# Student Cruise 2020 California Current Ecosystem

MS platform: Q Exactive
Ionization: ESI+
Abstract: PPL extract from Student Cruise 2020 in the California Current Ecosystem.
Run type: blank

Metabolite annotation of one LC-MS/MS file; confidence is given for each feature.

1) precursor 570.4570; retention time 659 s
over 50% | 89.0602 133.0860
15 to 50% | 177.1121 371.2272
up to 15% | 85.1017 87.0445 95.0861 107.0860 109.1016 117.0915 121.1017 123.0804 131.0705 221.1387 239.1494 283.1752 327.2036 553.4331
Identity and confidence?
Ion C29H64NO9+, likely [M+NH4]+ of C29H60O9; structure open. Likely class: Organooxygen compounds. (p = 0.93).
Fragment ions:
  85.1017 C6H13+
  87.0445 C4H7O2+
  89.0602 C4H9O2+
  117.0915 C6H13O2+
  133.0860 C6H13O3+
  177.1121 C8H17O4+
  239.1494 C10H23O6+
Chance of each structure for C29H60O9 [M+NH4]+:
  CCCCCCCCCCCC(C)OCCOCCOCCOCCOCCOCCOCCOCCO: 0.26
  CCCCCCCCCCCCCOCCOCCOCCOCCOCCOCCOCCOCCO: 0.14
  CCCCCCCCCCC(CC)OCCOCCOCCOCCOCCOCCOCCOCCO (in silico): 0.04
  CCCCCCC(CCCCCC)OCCOCCOCCOCCOCCOCCOCCOCCO (in silico): 0.03
  other: 0.53

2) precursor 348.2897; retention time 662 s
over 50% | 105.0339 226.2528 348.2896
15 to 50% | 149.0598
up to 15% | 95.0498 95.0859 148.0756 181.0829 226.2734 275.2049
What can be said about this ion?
Ion formula C22H38NO2+; adduct and structure open. Likely class: Benzene and substituted derivatives. (p = 0.97).
Fragment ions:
  95.0498 C6H7O+
  105.0339 C7H5O+
  149.0598 C9H9O2+
  226.2528 C15H32N+
  348.2896 C22H38NO2+ (precursor)

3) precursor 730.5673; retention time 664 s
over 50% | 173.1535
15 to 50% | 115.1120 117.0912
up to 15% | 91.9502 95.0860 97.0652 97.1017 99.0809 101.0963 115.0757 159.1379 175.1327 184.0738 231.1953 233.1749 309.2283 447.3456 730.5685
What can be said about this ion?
Ion C37H80NO12+, likely [M+NH4]+ of C37H76O12; structure open. Likely class: Organooxygen compounds. (p = 0.91).
Fragment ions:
  97.1017 C7H13+
  101.0963 C6H13O+
  115.0757 C6H11O2+
  115.1120 C7H15O+
  117.0912 C6H13O2+
  173.1535 C10H21O2+
  175.1327 C9H19O3+
  231.1953 C13H27O3+
  730.5685 C37H80NO12+ (precursor)
Chance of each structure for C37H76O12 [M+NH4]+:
  CCCCOCC(C)OCC(C)OCC(C)OCC(C)OCC(C)OCC(C)OCC(C)OCC(C)OCC(C)OCC(C)OCC(C)O: 0.38
  CCCCOC(C)COC(C)COC(C)COC(C)COC(C)COC(C)COC(C)COC(C)COC(C)COC(C)COC(C)CO: 0.13
  CCCCOCCCOCCCOCCCOCCCOCCCOCCCOCCCOCCCOCCCOCCCOCCCO: 0.03
  other: 0.46

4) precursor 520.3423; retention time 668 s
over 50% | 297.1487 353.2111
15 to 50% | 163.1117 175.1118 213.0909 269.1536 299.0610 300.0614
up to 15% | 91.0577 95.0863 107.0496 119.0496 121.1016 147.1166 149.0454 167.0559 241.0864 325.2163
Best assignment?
Ion C33H46NO4+, likely [M+NH4]+ of C33H42O4; structure open. (p = 0.93).
Fragment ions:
  119.0496 C8H7O+
  163.1117 C11H15O+
  175.1118 C12H15O+
  213.0909 C14H13O2+
  241.0864 C15H13O3+
  269.1536 C18H21O2+
  297.1487 C19H21O3+
  325.2163 C22H29O2+
  353.2111 C23H29O3+

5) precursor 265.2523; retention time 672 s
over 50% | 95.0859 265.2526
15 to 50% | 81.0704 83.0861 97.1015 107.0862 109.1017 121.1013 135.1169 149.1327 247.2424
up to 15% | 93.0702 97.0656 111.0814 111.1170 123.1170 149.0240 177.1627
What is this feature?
Ion formula C18H33O+; adduct and structure open. Likely class: Fatty Acyls. (p = 1.00).
Fragment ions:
  81.0704 C6H9+
  83.0861 C6H11+
  93.0702 C7H9+
  95.0859 C7H11+
  97.0656 C6H9O+
  97.1015 C7H13+
  107.0862 C8H11+
  109.1017 C8H13+
  111.0814 C7H11O+
  111.1170 C8H15+
  123.1170 C9H15+
  135.1169 C10H15+
  149.1327 C11H17+
  247.2424 C18H31+ (loss of H2O)
  265.2526 C18H33O+ (precursor)

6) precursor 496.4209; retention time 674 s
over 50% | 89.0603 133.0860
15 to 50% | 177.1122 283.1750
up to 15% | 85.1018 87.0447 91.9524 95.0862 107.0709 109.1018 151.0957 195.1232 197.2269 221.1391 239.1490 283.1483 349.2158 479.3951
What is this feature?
Ion C26H58NO7+, likely [M+NH4]+ of C26H54O7; structure open. Likely class: Organooxygen compounds. (p = 0.91).
Fragment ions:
  85.1018 C6H13+
  195.1232 C8H19O5+
  239.1490 C10H23O6+
  283.1750 C12H27O7+
  479.3951 C26H55O7+ (loss of NH3)
Chance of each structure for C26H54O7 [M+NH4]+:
  3,6,9,12,15,18-Hexaoxadotriacontan-1-ol, CCCCCCCCCCCCCCOCCOCCOCCOCCOCCOCCO: 0.30
  CCCCCCCCCCCCC(C)OCCOCCOCCOCCOCCOCCO (in silico): 0.07
  other: 0.63

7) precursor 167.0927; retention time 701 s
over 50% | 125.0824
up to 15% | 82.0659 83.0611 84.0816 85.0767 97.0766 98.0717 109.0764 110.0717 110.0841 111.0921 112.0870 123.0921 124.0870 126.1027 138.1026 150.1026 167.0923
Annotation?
Ion formula C7H11N4O+; adduct and structure open. Likely class: Organonitrogen compounds. (p = 0.98).
Fragment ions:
  109.0764 C6H9N2+ (loss of CH2N2O)
  124.0870 C6H10N3+ (loss of HNCO)
  125.0824 C5H9N4+ (loss of C2H2O)
  167.0923 C7H11N4O+ (precursor)

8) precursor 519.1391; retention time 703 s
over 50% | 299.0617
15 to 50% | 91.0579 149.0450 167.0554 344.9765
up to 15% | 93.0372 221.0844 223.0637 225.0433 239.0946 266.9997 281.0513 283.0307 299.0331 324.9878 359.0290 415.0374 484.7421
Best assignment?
Not annotated.

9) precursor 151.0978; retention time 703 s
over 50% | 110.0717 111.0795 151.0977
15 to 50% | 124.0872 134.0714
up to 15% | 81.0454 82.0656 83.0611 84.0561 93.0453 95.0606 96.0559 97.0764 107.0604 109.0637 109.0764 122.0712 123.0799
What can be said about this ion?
Ion formula C7H11N4+; adduct and structure open. (p = 0.99).
Fragment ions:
  81.0454 C4H5N2+ (loss of C3H6N2)
  83.0611 C4H7N2+ (loss of C3H4N2)
  84.0561 C3H6N3+ (loss of C4H5N)
  93.0453 C5H5N2+ (loss of C2H6N2)
  109.0764 C6H9N2+ (loss of CH2N2)
  110.0717 C5H8N3+ (loss of C2H3N)
  124.0872 C6H10N3+ (loss of HCN)
  134.0714 C7H8N3+ (loss of NH3)
  151.0977 C7H11N4+ (precursor)

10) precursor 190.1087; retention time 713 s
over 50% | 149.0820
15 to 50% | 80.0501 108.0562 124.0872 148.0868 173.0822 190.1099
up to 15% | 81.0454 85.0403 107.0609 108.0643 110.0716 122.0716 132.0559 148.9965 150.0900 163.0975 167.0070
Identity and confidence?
Ion formula C9H12N5+; adduct and structure open. (p = 0.99).
Fragment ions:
  80.0501 C5H6N+
  81.0454 C4H5N2+
  107.0609 C6H7N2+ (loss of C3H5N3)
  108.0562 C5H6N3+ (loss of C4H6N2)
  110.0716 C5H8N3+ (loss of C4H4N2)
  122.0716 C6H8N3+ (loss of C3H4N2)
  124.0872 C6H10N3+ (loss of C3H2N2)
  132.0559 C7H6N3+ (loss of C2H6N2)
  148.0868 C8H10N3+ (loss of CH2N2)
  149.0820 C7H9N4+ (loss of C2H3N)
  150.0900 C7H10N4+•
  163.0975 C8H11N4+ (loss of HCN)
  173.0822 C9H9N4+ (loss of NH3)
  190.1099 C9H12N5+ (precursor)

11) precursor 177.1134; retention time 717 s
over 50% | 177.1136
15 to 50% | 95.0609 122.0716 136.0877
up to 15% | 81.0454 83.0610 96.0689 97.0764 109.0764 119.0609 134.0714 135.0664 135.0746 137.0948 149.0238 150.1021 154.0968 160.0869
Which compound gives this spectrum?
Ion formula C9H13N4+; adduct and structure open. (p = 1.00).
Fragment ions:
  81.0454 C4H5N2+ (loss of C5H8N2)
  83.0610 C4H7N2+ (loss of C5H6N2)
  95.0609 C5H7N2+ (loss of C4H6N2)
  97.0764 C5H9N2+ (loss of C4H4N2)
  109.0764 C6H9N2+ (loss of C3H4N2)
  119.0609 C7H7N2+ (loss of C2H6N2)
  122.0716 C6H8N3+ (loss of C3H5N)
  134.0714 C7H8N3+ (loss of C2H5N)
  135.0664 C6H7N4+ (loss of C3H6)
  136.0877 C7H10N3+ (loss of C2H3N)
  137.0948 C7H11N3+•
  150.1021 C8H12N3+ (loss of HCN)
  160.0869 C9H10N3+ (loss of NH3)
  177.1136 C9H13N4+ (precursor)

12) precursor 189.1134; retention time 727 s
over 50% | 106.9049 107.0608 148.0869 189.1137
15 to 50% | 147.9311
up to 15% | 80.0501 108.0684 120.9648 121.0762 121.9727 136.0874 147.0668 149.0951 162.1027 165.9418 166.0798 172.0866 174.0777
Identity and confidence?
Ion formula C10H13N4+; adduct and structure open. (p = 0.98).
Fragment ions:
  107.0608 C6H7N2+ (loss of C4H6N2)
  148.0869 C8H10N3+ (loss of C2H3N)
  162.1027 C9H12N3+ (loss of HCN)
  172.0866 C10H10N3+ (loss of NH3)
  189.1137 C10H13N4+ (precursor)

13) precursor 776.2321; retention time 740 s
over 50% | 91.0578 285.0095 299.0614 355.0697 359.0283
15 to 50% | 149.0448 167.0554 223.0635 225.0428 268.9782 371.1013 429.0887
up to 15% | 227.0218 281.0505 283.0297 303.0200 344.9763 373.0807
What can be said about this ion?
Not annotated.

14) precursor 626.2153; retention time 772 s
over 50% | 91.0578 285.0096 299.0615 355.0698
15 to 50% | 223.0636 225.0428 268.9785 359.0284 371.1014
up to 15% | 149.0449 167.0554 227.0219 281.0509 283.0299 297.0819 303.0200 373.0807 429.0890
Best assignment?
No annotation.

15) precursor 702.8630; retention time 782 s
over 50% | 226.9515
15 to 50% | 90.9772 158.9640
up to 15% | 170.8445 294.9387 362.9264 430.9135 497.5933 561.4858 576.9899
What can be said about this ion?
Unassigned.

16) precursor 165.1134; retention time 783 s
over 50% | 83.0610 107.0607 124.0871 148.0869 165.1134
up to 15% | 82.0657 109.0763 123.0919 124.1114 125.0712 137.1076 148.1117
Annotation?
Ion formula C8H13N4+; adduct and structure open. (p = 1.00).
Fragment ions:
  83.0610 C4H7N2+ (loss of C4H6N2)
  107.0607 C6H7N2+ (loss of C2H6N2)
  123.0919 C7H11N2+ (loss of CH2N2)
  124.0871 C6H10N3+ (loss of C2H3N)
  148.0869 C8H10N3+ (loss of NH3)
  165.1134 C8H13N4+ (precursor)
